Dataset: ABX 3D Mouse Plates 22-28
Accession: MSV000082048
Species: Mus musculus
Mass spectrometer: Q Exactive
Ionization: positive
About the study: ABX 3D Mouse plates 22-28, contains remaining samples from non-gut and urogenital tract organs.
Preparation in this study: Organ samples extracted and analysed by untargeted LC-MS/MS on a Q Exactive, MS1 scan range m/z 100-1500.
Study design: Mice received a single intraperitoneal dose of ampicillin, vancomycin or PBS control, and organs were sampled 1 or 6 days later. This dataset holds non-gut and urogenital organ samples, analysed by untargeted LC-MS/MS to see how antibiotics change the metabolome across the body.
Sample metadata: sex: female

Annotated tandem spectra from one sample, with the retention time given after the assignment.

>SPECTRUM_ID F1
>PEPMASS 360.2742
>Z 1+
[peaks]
85.029 100% (C4H5O2+)
360.274 58% (C19H38NO5+ precursor)
60.081 12% (C3H10N+)
145.049 9% (C6H9O4+)
103.039 6% (C4H7O3+)
144.102 3%
163.148 2%
$$$$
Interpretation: [M+H]+ of CAR 12:0;O, C19H37NO5 (rule-based lipid annotation). RT 4.7 min.

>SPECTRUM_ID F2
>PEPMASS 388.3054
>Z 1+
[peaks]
85.028 100% (C4H5O2+)
388.306 63% (C21H42NO5+ precursor)
60.081 11% (C3H10N+)
145.049 9% (C6H9O4+)
144.102 3%
80.948 2%
$$$$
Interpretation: Level 3: CAR 14:0;O | C21H41NO5 | [M+H]+. RT 5.3 min.

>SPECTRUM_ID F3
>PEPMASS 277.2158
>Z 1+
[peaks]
277.216 100% (C18H29O2+ precursor)
93.070 65% (C7H9+)
107.086 41% (C8H11+)
81.070 35% (C6H9+)
135.117 34% (C10H15+)
67.055 31% (C5H7+)
79.054 31% (C6H7+)
99.081 29% (C6H11O+)
91.054 24% (C7H7+)
149.132 24% (C11H17+)
71.086 23% (C5H11+)
95.086 23% (C7H11+)
141.127 14% (C9H17O+)
121.101 14% (C9H13+)
147.117 14% (C11H15+)
163.112 13% (C11H15O+)
161.132 13% (C12H17+)
133.101 12% (C10H13+)
259.204 11%
145.100 11% (C11H13+)
163.148 10% (C12H19+)
105.070 10% (C8H9+)
109.101 9% (C8H13+)
151.111 8% (C10H15O+)
95.049 7% (C6H7O+)
57.070 7% (C4H9+)
119.085 7% (C9H11+)
83.086 7% (C6H11+)
171.118 7%
69.070 6% (C5H9+)
185.131 6%
55.055 6% (C4H7+)
97.101 6% (C7H13+)
85.064 6% (C5H9O+)
111.080 6% (C7H11O+)
57.951 6%
$$$$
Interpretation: The ion is C18H29O2+. RT 5.1 min.

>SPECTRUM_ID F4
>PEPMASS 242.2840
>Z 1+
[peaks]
242.284 100% (C16H36N+ precursor)
71.086 18% (C5H11+)
57.070 12% (C4H9+)
130.159 10% (C8H20N+)
75.100 2%
98.098 2%
214.033 2%
$$$$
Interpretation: The ion is C16H36N+. Likely class: Organonitrogen compounds. RT 5.4 min.

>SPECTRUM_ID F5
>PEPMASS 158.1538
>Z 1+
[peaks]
158.154 100% (C9H20NO+ precursor)
102.091 41% (C5H12NO+ loss of C4H8)
57.070 11% (C4H9+)
125.002 5%
106.992 2%
97.008 1%
57.034 1%
117.959 1%
116.107 1%
128.951 1%
103.095 1%
$$$$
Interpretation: C9H20NO+; most likely C9H19NO as [M+H]+. No structure assigned. RT 4.6 min.

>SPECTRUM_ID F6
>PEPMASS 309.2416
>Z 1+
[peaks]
277.215 100% (C18H29O2+ loss of CH4O)
81.070 40% (C6H9+)
95.085 38% (C7H11+)
93.070 37% (C7H9+)
135.117 33% (C10H15+)
151.112 30% (C10H15O+)
99.080 30% (C6H11O+)
71.086 30% (C5H11+)
67.054 29% (C5H7+)
123.081 28% (C8H11O+)
107.086 28% (C8H11+)
69.070 25% (C5H9+)
109.101 25% (C8H13+)
79.054 24% (C6H7+)
97.101 22% (C7H13+)
309.242 21% (C19H33O3+ precursor)
125.096 18% (C8H13O+)
119.085 18% (C9H11+)
147.117 17% (C11H15+)
161.133 17% (C12H17+)
149.132 16% (C11H17+)
241.194 16%
165.128 15% (C11H17O+)
121.101 15% (C9H13+)
105.070 15% (C8H9+)
83.086 14% (C6H11+)
55.055 12% (C4H7+)
133.101 9% (C10H13+)
57.070 9% (C4H9+)
179.143 8% (C12H19O+)
95.049 8% (C6H7O+)
109.065 8% (C7H9O+)
278.220 8%
259.206 8%
137.096 8% (C9H13O+)
111.080 6% (C7H11O+)
$$$$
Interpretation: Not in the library, but it fragments like FA 18:3;O offset by +14.0157 = +CH2. 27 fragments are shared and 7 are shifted. Ion C19H33O3+, neutral C19H32O3. Likely change: one more CH2 (methylated form or homolog). The link is tentative. RT 5.1 min.

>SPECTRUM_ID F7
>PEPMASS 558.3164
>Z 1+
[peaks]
104.107 100% (C5H14NO+)
499.244 37% (C23H41NaO8P+ loss of C3H9N)
86.097 22% (C5H12N+)
146.982 22% (C2H5NaO4P+)
375.250 21% (C21H36NaO4+)
59.050 5% (C3H7O+)
500.242 4%
558.313 4% (C26H50NNaO8P+ precursor)
95.085 3%
117.092 3%
436.476 2%
161.059 2%
91.054 2%
162.004 2%
$$$$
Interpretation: C26H50NNaO8P+; most likely C26H50NO8P as [M+Na]+. No structure assigned. Likely class: Glycerophospholipids. RT 5.0 min.

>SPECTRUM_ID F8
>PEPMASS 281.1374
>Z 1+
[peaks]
135.080 100% (C9H11O+)
69.034 39% (C4H5O+)
107.085 36% (C8H11+)
129.055 12% (C6H9O3+)
57.034 12% (C3H5O+)
85.028 6% (C4H5O2+)
111.044 6% (C6H7O2+)
95.086 6% (C7H11+)
61.029 6% (C2H5O2+)
82.945 5%
91.039 5% (C3H7O3+)
83.049 5% (C5H7O+)
84.960 4%
81.034 4%
136.083 4%
216.777 3%
226.174 3%
97.919 3%
$$$$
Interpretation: The ion is C15H21O5+. RT 5.6 min.
Possible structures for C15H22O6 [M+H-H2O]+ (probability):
- 0.27 Cc1ccc(C2OC(CO)C(O)C(C(O)CO)O2)cc1C
- 0.09 Cc1ccc(C2OCC(O)C(C(O)C(O)CO)O2)cc1C
- 0.07 Cc1ccc(C2OCC(O)C(C(O)C(O)CO)O2)c(C)c1
- 0.57 not listed

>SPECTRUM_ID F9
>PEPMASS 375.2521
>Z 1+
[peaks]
375.255 100% (C23H35O4+ precursor)
99.080 71% (C6H11O+)
131.086 40% (C10H11+)
169.101 35% (C13H13+)
71.086 34% (C5H11+)
283.205 31% (C20H27O+ loss of C3H8O3)
141.128 31% (C9H17O+)
93.070 28% (C7H9+)
239.178 27% (C18H23+)
119.086 21% (C9H11+)
91.054 19% (C7H7+)
$$$$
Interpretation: Ion formula probably C23H35O4+. RT 5.5 min.
Possible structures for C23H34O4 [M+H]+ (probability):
- 0.11 CC(C)(C)C=CC(OCc1ccccc1)C(O)C1COC2(CCCCC2)O1
- 0.08 C=C(OCC)C1CC(=O)C=C2CCC3C(CCC4(C)C(O)CCC34O)C21C
- 0.04 CCC(=O)OCC12CCC(=O)C=C1CC(C)C1C2CCC2(C)C(O)CCC12
- 0.04 CCCCCC(=O)CC1C(O)CC(O)C1C=CC(O)CCc1ccccc1
- 0.73 not listed

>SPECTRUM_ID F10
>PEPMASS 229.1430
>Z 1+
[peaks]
109.101 100% (C8H13+)
67.055 67% (C5H7+)
229.143 55% (C12H21O4+ precursor)
173.117 33% (C9H17O3+ loss of C3H4O)
57.034 15% (C3H5O+)
155.106 12% (C9H15O2+ loss of C3H6O2)
119.085 12% (C9H11+)
95.085 8% (C7H11+)
81.070 5% (C6H9+)
137.096 5% (C9H13O+ loss of C3H8O3)
83.086 4% (C6H11+)
84.960 4%
134.145 2%
93.070 2%
110.104 2%
91.054 2%
$$$$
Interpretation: C12H21O4+; most likely C12H20O4 as [M+H]+. No structure assigned. RT 5.2 min.

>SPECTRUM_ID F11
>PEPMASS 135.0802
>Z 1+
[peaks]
107.085 100% (C8H11+ loss of CO)
135.080 18% (C9H11O+ precursor)
91.054 12% (C7H7+ loss of C2H4O)
105.070 11% (C8H9+ loss of CH2O)
107.049 9% (C7H7O+ loss of C2H4)
109.076 7%
79.054 6% (C6H7+ loss of C3H4O)
108.088 5%
109.065 3%
93.070 3%
$$$$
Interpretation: The ion is C9H11O+. Likely class: Benzene and substituted derivatives. RT 4.6 min.

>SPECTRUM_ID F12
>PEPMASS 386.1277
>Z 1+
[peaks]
386.127 100% (C18H20N5O3S+ precursor)
229.108 46% (C12H13N4O+)
231.124 28% (C12H15N4O+)
230.117 20% (C14H16NO2+)
108.044 5% (C6H6NO+)
232.928 5%
156.011 5% (C6H6NO2S+)
305.124 4%
250.936 3%
193.835 3%
106.065 3% (C7H8N+)
194.987 3%
102.000 3%
$$$$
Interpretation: C18H20N5O3S+; most likely C18H19N5O3S as [M+H]+. No structure assigned. Likely class: Benzene and substituted derivatives. RT 5.1 min.
Possible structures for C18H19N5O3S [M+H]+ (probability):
- 0.11 Nc1ccc(S(=O)(=O)Nc2nc3ccccc3nc2N2CCOCC2)cc1
- 0.89 not listed

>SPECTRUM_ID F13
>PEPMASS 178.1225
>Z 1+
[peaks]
178.122 100% (C11H16NO+ precursor)
119.049 38% (C8H7O+ loss of C3H9N)
155.975 17%
58.066 17% (C3H8N+)
91.054 7% (C7H7+ loss of C4H9NO)
88.021 6%
119.085 4% (C9H11+ loss of C2H5NO)
172.952 4%
140.951 4%
121.101 4% (C9H13+ loss of C2H3NO)
81.069 3% (C6H9+ loss of C5H7NO)
$$$$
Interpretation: The ion is C11H16NO+. RT 4.6 min.
Possible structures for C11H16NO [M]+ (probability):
- 0.23 trimethyl(phenacyl)azanium, C[N+](C)(C)CC(=O)c1ccccc1
- 0.18 (3-formylphenyl)methyl-trimethylazanium, C[N+](C)(C)Cc1cccc(C=O)c1
- 0.17 (2-formylphenyl)methyl-trimethylazanium, C[N+](C)(C)Cc1ccccc1C=O
- 0.04 (4-formylphenyl)methyl-trimethylazanium, C[N+](C)(C)Cc1ccc(C=O)cc1
- 0.38 not listed

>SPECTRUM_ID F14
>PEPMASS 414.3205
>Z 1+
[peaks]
119.085 100% (C9H11+)
85.028 48% (C4H5O2+)
414.322 27% (C23H44NO5+ precursor)
60.081 7% (C3H10N+)
80.948 3%
145.049 2%
$$$$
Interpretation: Lipid: CAR 16:1;O (C23H43NO5, [M+H]+). RT 5.6 min.
